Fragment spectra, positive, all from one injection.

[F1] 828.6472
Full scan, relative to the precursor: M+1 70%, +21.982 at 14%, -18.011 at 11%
{[184.073,100] C5H15NO4P+, [643.565,3], [785.544,7], [828.658,22]}
Ion formula C47H91NO8P+; adduct and structure open. Class: Glycerophospholipids. (p = 0.99). tR 8.4 min. Energy setting: 23.

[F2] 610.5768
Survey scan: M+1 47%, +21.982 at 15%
{[221.085,4], [239.095,4], [299.061,4], [326.305,64] C20H40NO2+, [344.316,13] C20H42NO3+, [354.337,100] C22H44NO2+, [355.070,37], [356.070,7], [372.347,10] C22H46NO3+, [415.037,4], [592.565,6] C38H74NO3+, [610.576,35] precursor}
Ion C38H76NO4+, likely [M+H]+ of C38H75NO4; structure open. Class: Fatty Acyls. (p = 0.94). tR 8.4 min. Energy setting: 23.

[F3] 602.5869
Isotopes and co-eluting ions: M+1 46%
{[224.237,8] C15H30N+, [236.237,95] C16H30N+, [250.253,4], [252.269,7] C17H34N+, [254.248,15] C16H32NO+, [262.253,14] C18H32N+, [264.268,100] C18H34N+, [282.279,15] C18H36NO+, [572.576,12] C39H74NO+, [584.576,24] C40H74NO+, [602.586,85] precursor}
Ion formula C40H76NO2+; adduct and structure open. Class: Sphingolipids. (p = 0.99). tR 8.4 min. Energy setting: 23.

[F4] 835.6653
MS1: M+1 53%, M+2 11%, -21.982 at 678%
{[652.599,26] C42H79NNaO2+, [776.592,100] C44H84NNaO6P+, [835.665,82] precursor}
[M+Na]+ of SM 42:2;O2, C47H93N2O6P. (p = 0.95). tR 8.5 min. Energy setting: 23.

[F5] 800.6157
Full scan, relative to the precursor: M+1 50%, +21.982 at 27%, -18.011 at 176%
{[184.073,100] C5H15NO4P+, [660.600,6]}
Ion C45H87NO8P+, likely [M+H]+ of C45H86NO8P; structure open. Class: Glycerophospholipids. (p = 0.92). tR 8.5 min. Energy setting: 23.

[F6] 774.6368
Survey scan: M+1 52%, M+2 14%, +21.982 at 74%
{[184.073,100] C5H15NO4P+, [774.638,16] precursor}
[M+H]+ of PC O-36:1, C44H88NO7P. (p = 0.99). tR 8.5 min. Energy setting: 23.

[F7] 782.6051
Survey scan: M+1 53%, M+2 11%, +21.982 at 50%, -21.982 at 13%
{[146.982,5], [184.073,43] C5H15NO4P+, [363.289,3], [391.321,100] C25H43O3+, [392.292,24] C20H43NO4P+, [419.352,7] C27H47O3+, [599.500,15], [641.586,4], [723.491,27]}
Ion formula C45H85NO7P+; adduct and structure open. Class: Glycerophospholipids. (p = 1.00). tR 8.5 min. Energy setting: 23.

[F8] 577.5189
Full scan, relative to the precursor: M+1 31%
{[69.070,1] C5H9+, [71.086,1] C5H11+, [81.070,2] C6H9+, [83.086,2] C6H11+, [85.101,2] C6H13+, [95.086,3] C7H11+, [97.101,1] C7H13+, [109.101,2] C8H13+, [111.117,1] C8H15+, [121.101,1] C9H13+, [123.117,1] C9H15+, [125.132,1] C9H17+, [135.117,1] C10H15+, [137.132,1] C10H17+, [239.237,3] C16H31O+, [247.242,1] C18H31+, [265.253,3] C18H33O+, [355.070,1], [468.561,1], [577.519,100] precursor}
Ion C37H69O4+, likely [M+H-H2O]+ of C37H70O5; structure open. Class: Glycerolipids. (p = 0.94). tR 8.6 min. Energy setting: 23.

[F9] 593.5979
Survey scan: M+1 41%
{[309.326,64] C20H41N2+, [310.310,47] C20H40NO+, [327.337,100] C20H43N2O+, [575.587,5] C38H75N2O+, [593.597,100] precursor}
Ion formula C38H77N2O2+; adduct and structure open. Class: Fatty Acyls. (p = 1.00). tR 8.6 min. Energy setting: 23.

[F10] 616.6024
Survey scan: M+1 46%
{[238.253,4], [250.253,56] C17H32N+, [252.269,8] C17H34N+, [264.268,100] C18H34N+, [268.263,9] C17H34NO+, [282.279,14] C18H36NO+, [586.592,8] C40H76NO+, [598.592,18] C41H76NO+, [616.601,69] precursor}
Ion formula C41H78NO2+; adduct and structure open. Class: Sphingolipids. (p = 0.99). tR 8.6 min. Energy setting: 23.

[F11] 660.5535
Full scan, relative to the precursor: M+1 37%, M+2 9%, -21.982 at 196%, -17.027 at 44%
{[77.037,1], [89.060,1], [133.086,1], [143.923,1], [177.112,1], [228.970,1], [231.137,1] C15H19O2+, [250.254,1], [262.253,3] C18H32N+, [264.268,2] C18H34N+, [376.281,2] C21H39NNaO3+, [378.338,3] C24H44NO2+, [380.351,2] C24H46NO2+, [382.330,1] C21H45NNaO3+, [618.087,1], [660.553,100] precursor}
Ion formula C39H75NNaO5+; adduct and structure open. Another ion of the same compound would help confirm this. (p = 0.95). tR 8.7 min. Energy setting: 23.

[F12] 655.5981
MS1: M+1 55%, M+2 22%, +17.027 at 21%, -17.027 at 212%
{[177.033,9], [262.253,18] C18H32N+, [264.268,100] C18H34N+, [265.271,66], [282.278,11] C18H36NO+, [368.124,10], [625.609,10], [637.610,26]}
Ion formula C39H79N2O5+; adduct and structure open. Another ion of the same compound would help confirm this. (p = 0.94). tR 8.7 min. Energy setting: 23.

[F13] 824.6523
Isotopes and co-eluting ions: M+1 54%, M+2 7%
{[164.008,3], [184.073,100] C5H15NO4P+, [765.598,12], [781.573,4], [824.661,30] precursor}
[M+H]+ of PC O-40:4, C48H90NO7P (rule-based lipid annotation). Sum composition; the individual chains are not resolved. tR 8.7 min. Energy setting: 23.

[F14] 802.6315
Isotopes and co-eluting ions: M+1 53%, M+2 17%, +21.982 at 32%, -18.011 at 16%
{[184.073,77] C5H15NO4P+, [185.077,7], [661.612,100] C43H81O4+, [802.626,6] precursor}
Ion formula C45H89NO8P+; adduct and structure open. Class: Glycerophospholipids. (p = 0.99). tR 8.8 min. Energy setting: 23.

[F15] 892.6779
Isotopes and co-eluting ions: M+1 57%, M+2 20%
{[184.073,100] C5H15NO4P+, [892.679,25] precursor}
Lipid: PC 44:5 (C52H94NO8P, [M+H]+). Only the total of carbons and double bonds is known. tR 8.8 min. Energy setting: 23.

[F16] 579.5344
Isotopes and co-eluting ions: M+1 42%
{[67.054,1] C5H7+, [69.070,1] C5H9+, [71.085,2] C5H11+, [81.070,2] C6H9+, [83.086,2] C6H11+, [85.101,2] C6H13+, [95.085,3] C7H11+, [97.101,2] C7H13+, [109.101,2] C8H13+, [111.117,1] C8H15+, [123.117,1] C9H15+, [137.132,1] C10H17+, [239.237,3] C16H31O+, [267.268,2] C18H35O+, [579.533,100] precursor}
Ion C37H71O4+, likely [M+H-H2O]+ of C37H72O5; structure open. Class: Glycerolipids. (p = 0.90). tR 8.9 min. Energy setting: 23.

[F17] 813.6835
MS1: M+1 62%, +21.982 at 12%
{[184.073,100] C5H15NO4P+, [207.998,3]}
Ion C47H94N2O6P+, likely [M+H]+ of C47H93N2O6P; structure open. Class: Sphingolipids. (p = 0.97). tR 8.9 min. Energy setting: 23.

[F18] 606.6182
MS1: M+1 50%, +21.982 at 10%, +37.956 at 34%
{[69.070,1], [71.086,1], [81.070,1], [83.086,2] C6H11+, [95.086,2] C7H11+, [97.101,3] C7H13+, [109.101,1], [228.964,2], [266.256,2], [266.284,28] C18H36N+, [267.269,1], [268.272,1], [284.294,8] C18H38NO+, [340.357,10] C22H46NO+, [495.266,7], [551.327,10], [588.607,38] C40H78NO+, [589.609,1], [606.618,100] precursor}
Ion formula C40H80NO2+; adduct and structure open. Class: Sphingolipids. (p = 1.00). tR 9.0 min. Energy setting: 23.

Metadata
Organism: Homo sapiens
Instrument: Thermo Orbitrap Exploris 240
Sample metadata: strain: HFF-hTERT fibroblasts; material: cultured fibroblast cells; time: 48 hours post infection; treatment: HCMV infection (TB40/E-GFP); sample source: Primary human fibroblast cells (HFF); chromatography: Reversed phase; Phenomenex Kinetex C18 (100 x 2.1mm,2.6um)
Data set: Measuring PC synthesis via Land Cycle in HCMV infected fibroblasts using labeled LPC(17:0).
